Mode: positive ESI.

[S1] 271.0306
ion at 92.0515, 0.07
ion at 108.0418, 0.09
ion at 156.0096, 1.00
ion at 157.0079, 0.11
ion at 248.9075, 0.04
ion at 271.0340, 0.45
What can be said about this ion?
sulfamethizole, Cc1nnc(NS(=O)(=O)c2ccc(N)cc2)s1; C9H10N4O2S2, [M+H]+. No standard was run. Elutes at 2.5 min.
Structure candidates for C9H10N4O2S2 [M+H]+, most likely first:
sulfamethizole, Cc1nnc(NS(=O)(=O)c2ccc(N)cc2)s1: 94%
other: 6%

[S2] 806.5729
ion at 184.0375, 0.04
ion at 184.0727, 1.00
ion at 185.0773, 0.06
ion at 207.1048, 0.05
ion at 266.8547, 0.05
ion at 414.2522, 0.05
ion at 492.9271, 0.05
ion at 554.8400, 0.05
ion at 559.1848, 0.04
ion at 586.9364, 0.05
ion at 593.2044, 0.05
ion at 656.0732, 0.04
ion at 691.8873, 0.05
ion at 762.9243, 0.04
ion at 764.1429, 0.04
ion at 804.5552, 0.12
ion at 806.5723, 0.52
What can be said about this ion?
Lipid: PC 38:6 (C46H80NO8P, [M+H]+). Sum composition; the individual chains are not resolved. Elutes at 4.6 min.

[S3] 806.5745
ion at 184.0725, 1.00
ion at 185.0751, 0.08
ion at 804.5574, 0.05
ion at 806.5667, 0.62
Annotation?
Likely formula C46H80NO8P ([M+H]+, ion C46H81NO8P+). Elutes at 5.0 min.

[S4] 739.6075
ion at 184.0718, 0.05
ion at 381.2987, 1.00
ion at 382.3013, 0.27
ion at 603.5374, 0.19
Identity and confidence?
Composition C42H84NaO8+; not identified further. Elutes at 5.5 min.

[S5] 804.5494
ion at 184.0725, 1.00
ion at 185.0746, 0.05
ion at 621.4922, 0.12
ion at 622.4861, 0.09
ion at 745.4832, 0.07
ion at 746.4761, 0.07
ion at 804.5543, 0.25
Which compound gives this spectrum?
[M+H]+ of PC 38:7, C46H78NO8P. Elutes at 5.4 min.

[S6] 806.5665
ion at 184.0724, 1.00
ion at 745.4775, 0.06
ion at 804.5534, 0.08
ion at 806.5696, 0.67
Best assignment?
Level 3: PC 38:6 | C46H80NO8P | [M+H]+. Elutes at 5.0 min.

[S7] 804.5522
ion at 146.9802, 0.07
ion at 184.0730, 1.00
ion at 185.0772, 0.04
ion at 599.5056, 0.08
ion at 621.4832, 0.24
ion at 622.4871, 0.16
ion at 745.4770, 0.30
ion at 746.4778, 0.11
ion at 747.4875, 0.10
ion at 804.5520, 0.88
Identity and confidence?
Composition C44H80NNaO8P+; not identified further. Class: Glycerophospholipids. Elutes at 5.4 min.

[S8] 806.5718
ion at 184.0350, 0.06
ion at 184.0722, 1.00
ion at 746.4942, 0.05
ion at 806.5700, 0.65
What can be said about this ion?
PC 38:6, C46H80NO8P, [M+H]+; phosphatidylcholine by its class-specific fragments. Only the total of carbons and double bonds is known. Elutes at 4.9 min.

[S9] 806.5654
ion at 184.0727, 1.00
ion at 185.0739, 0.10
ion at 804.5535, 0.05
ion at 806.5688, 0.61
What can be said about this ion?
Level 3: PC 38:6 | C46H80NO8P | [M+H]+. Elutes at 5.0 min.

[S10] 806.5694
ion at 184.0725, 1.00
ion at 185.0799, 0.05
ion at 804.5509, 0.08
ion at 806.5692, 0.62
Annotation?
[M+H]+ of PC 38:6, C46H80NO8P (rule-based lipid annotation). Elutes at 4.8 min.

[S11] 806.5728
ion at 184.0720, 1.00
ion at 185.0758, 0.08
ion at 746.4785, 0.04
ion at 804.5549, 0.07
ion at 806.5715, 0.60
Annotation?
PC 38:6, C46H80NO8P, [M+H]+; phosphatidylcholine by its class-specific fragments. Elutes at 4.9 min.

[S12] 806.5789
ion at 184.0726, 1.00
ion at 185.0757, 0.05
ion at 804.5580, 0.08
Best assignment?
Likely formula C46H80NO8P ([M+H]+, ion C46H81NO8P+). Elutes at 5.0 min.

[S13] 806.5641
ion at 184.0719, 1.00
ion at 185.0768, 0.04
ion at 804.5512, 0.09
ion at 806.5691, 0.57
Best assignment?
PC 38:6, C46H80NO8P, [M+H]+; phosphatidylcholine by its class-specific fragments. Only the total of carbons and double bonds is known. Elutes at 5.2 min.

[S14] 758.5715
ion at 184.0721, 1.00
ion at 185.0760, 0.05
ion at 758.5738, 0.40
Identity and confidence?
PC 34:2, C42H80NO8P, [M+H]+; phosphatidylcholine by its class-specific fragments. Only the total of carbons and double bonds is known. Elutes at 5.9 min.

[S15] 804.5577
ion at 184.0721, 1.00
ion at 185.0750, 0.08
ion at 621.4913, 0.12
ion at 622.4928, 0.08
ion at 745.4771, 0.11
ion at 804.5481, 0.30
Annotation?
[M+H]+ of PC 38:7, C46H78NO8P. Elutes at 5.4 min.

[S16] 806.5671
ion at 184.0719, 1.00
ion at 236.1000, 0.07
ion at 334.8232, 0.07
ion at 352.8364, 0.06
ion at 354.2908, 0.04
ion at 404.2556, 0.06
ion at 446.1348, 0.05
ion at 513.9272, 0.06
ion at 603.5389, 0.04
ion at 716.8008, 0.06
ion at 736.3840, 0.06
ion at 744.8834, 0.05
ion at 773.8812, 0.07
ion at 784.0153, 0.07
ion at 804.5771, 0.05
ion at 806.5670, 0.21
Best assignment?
Lipid: PC 38:6 (C46H80NO8P, [M+H]+). Sum composition; the individual chains are not resolved. Elutes at 4.5 min.

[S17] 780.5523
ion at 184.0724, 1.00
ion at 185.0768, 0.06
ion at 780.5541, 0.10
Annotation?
Composition C42H80NNaO8P+; not identified further. This ion alone may not settle the call. Elutes at 5.9 min.

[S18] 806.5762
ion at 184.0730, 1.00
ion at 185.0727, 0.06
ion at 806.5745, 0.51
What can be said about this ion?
Likely formula C46H80NO8P ([M+H]+, ion C46H81NO8P+). Class: Glycerophospholipids. Elutes at 5.0 min.

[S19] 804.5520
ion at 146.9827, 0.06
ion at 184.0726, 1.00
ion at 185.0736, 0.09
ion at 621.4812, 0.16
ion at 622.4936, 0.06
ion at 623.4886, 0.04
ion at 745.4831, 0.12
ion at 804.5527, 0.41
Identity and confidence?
[M+H]+ of PC 38:7, C46H78NO8P. Elutes at 5.4 min.

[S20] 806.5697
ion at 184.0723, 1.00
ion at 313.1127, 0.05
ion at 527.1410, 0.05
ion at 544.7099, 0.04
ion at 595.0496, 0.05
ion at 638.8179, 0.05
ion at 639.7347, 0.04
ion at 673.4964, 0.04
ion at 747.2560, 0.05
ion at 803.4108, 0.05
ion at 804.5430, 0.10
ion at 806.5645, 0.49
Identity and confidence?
phosphatidylcholine; PC 38:6; C46H80NO8P; [M+H]+. Only the total of carbons and double bonds is known. Elutes at 4.6 min.

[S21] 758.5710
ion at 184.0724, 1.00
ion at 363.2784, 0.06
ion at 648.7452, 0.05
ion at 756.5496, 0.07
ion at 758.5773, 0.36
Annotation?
Fragments are those of a phosphatidylcholine. Mass fits PC 34:2, C42H80NO8P, as [M+H]+. Sum composition; the individual chains are not resolved. Elutes at 5.8 min.

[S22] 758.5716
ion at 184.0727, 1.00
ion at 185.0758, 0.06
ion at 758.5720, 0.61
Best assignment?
Likely formula C42H80NO8P ([M+H]+, ion C42H81NO8P+). Class: Glycerophospholipids. Elutes at 6.0 min.

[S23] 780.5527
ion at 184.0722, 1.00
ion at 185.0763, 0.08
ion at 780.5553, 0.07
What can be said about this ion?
Composition C42H80NNaO8P+; not identified further. This ion alone may not settle the call. Elutes at 5.9 min.

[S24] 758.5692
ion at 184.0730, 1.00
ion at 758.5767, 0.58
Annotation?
[M+H]+ of PC 34:2, C42H80NO8P (rule-based lipid annotation). Elutes at 5.8 min.

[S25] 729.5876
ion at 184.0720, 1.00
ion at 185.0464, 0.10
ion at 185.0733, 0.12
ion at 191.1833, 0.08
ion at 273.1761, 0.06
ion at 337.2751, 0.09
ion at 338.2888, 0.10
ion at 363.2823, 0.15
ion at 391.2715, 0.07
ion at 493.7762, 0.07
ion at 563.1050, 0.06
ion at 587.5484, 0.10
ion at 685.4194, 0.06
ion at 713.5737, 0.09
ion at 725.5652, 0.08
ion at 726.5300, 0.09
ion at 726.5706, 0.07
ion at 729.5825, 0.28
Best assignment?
Level 3: SM 36:2;O2 | C41H81N2O6P | [M+H]+. Elutes at 5.4 min.

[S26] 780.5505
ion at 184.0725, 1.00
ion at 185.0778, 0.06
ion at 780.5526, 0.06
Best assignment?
Composition C42H80NNaO8P+; not identified further. This ion alone may not settle the call. Elutes at 5.9 min.

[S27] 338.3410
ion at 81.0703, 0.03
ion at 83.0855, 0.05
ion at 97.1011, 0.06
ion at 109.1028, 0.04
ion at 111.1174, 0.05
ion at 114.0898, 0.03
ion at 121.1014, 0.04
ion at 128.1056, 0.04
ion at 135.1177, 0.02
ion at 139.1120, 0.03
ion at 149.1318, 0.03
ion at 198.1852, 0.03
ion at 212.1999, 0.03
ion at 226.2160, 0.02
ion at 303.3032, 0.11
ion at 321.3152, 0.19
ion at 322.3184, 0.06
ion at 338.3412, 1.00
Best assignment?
FA 22:1 amide, C22H43NO, [M+H]+ (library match). The chain is known only by its carbons and double bonds. Elutes at 5.9 min.

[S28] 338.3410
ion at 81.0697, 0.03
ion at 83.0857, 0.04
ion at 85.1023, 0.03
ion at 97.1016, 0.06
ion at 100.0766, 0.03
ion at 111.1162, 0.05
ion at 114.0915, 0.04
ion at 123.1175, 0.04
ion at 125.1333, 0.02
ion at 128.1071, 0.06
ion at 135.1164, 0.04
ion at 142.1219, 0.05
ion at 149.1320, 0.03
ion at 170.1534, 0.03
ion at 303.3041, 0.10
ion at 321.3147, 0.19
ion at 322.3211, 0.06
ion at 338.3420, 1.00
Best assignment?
C22H43NO, seen as [M+H]+: FA 22:1 amide. Elutes at 6.0 min.

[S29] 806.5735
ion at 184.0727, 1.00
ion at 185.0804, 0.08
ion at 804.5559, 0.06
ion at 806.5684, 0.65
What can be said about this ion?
PC 38:6, C46H80NO8P, [M+H]+; phosphatidylcholine by its class-specific fragments. Sum composition; the individual chains are not resolved. Elutes at 4.9 min.

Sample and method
Mass spectrometer: maXis
This injection: run type: blank
Study: DrugMetabolism
